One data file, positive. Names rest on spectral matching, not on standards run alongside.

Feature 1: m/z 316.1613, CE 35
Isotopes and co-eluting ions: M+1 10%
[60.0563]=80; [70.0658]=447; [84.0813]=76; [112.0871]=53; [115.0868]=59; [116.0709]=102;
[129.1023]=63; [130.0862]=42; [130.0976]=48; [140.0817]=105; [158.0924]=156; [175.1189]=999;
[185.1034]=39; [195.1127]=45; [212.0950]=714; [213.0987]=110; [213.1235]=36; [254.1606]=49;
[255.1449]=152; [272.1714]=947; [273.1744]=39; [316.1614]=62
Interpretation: Peaks explained: 272.1714 C11H22N5O3+, 255.1449 C11H19N4O3+, 175.1189 C6H15N4O2+, 158.0924 C6H12N3O2+, 140.0817 C6H10N3O+, 70.0658 C4H8N+. Ion C12H22N5O5+, likely [M+H]+ of C12H21N5O5; structure open. Likely class: Carboxylic acids and derivatives. (p = 0.98). Eluted at 590 s.
Candidates for C12H21N5O5 [M+H]+, with the chance of each: NC(N)=NCCCC(NC(=O)C1CCCN1C(=O)O)C(=O)O (in silico), p=15%; none of these, p=85%

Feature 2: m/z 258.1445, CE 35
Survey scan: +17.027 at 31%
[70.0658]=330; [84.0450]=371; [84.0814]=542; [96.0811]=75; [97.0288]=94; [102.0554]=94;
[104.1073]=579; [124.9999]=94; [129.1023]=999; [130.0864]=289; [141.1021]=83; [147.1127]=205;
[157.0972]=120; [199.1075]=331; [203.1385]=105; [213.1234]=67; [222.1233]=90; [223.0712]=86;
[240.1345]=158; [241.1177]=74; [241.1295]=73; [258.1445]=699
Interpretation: Assigned ions: 129.1023 C6H13N2O+, 104.1073 C5H14NO+, 84.0814 C5H10N+, 84.0450 C4H6NO+. Composition C11H20N3O4+; not identified further. Likely class: Carboxylic acids and derivatives. (p = 0.99). Eluted at 590 s.

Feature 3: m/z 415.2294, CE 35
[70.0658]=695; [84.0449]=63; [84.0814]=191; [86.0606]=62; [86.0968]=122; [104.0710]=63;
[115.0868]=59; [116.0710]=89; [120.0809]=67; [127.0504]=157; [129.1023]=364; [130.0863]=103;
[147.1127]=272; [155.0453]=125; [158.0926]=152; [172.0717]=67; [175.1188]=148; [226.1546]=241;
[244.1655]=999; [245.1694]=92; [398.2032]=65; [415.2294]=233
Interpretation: Assigned ions: 244.1655 C11H22N3O3+, 129.1023 C6H13N2O+, 70.0658 C4H8N+. Ion C17H31N6O6+, likely [M+H]+ of C17H30N6O6; structure open. Likely class: Polypeptides. (p = 0.98). Eluted at 591 s.
Candidates for C17H30N6O6 [M+H]+, with the chance of each: NCCCCC(NC(=O)C1CCCN1C(=O)C(CC(N)=O)NC(=O)CN)C(=O)O (in silico), p=11%; none of these, p=89%

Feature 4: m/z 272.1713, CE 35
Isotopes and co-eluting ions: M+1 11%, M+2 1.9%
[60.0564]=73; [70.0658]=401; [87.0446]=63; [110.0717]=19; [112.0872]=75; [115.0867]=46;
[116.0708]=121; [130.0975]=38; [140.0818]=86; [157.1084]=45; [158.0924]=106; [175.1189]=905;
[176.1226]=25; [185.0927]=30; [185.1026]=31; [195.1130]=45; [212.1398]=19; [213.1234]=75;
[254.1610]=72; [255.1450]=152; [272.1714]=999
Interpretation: Fragments: 255.1450 C11H19N4O3+, 175.1189 C6H15N4O2+, 116.0708 C5H10NO2+, 70.0658 C4H8N+. Level 3: C11H21N5O3 | [M+H]+ | Prolylarginine or isomer | N=C(N)NCCCC(NC(=O)C1CCCN1)C(=O)O. Compound class: Organic acids and derivatives / Carboxylic acids and derivatives. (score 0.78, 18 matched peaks) May be an in-source fragment of scan 1. Eluted at 591 s.

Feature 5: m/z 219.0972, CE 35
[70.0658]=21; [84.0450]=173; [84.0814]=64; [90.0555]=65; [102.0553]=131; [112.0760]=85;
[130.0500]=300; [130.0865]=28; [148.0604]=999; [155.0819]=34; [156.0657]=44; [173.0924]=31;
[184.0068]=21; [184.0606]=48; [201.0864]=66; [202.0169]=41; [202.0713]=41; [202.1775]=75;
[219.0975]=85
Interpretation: Main product ions: 148.0604 C5H10NO4+, 130.0500 C5H8NO3+, 102.0553 C4H8NO2+, 84.0450 C4H6NO+. Composition C8H15N2O5+; not identified further. Likely class: Carboxylic acids and derivatives. (p = 1.00). Eluted at 592 s.

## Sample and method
Species: Bacteroides fragilis
Acquired on: Thermo Q-Exactive HF
Sample metadata: time: 24 h; material: microbial cells; treatment: 13C-labelled inulin tracer; method: HILIC-HRMS; strain: ATCC 25285
Dataset: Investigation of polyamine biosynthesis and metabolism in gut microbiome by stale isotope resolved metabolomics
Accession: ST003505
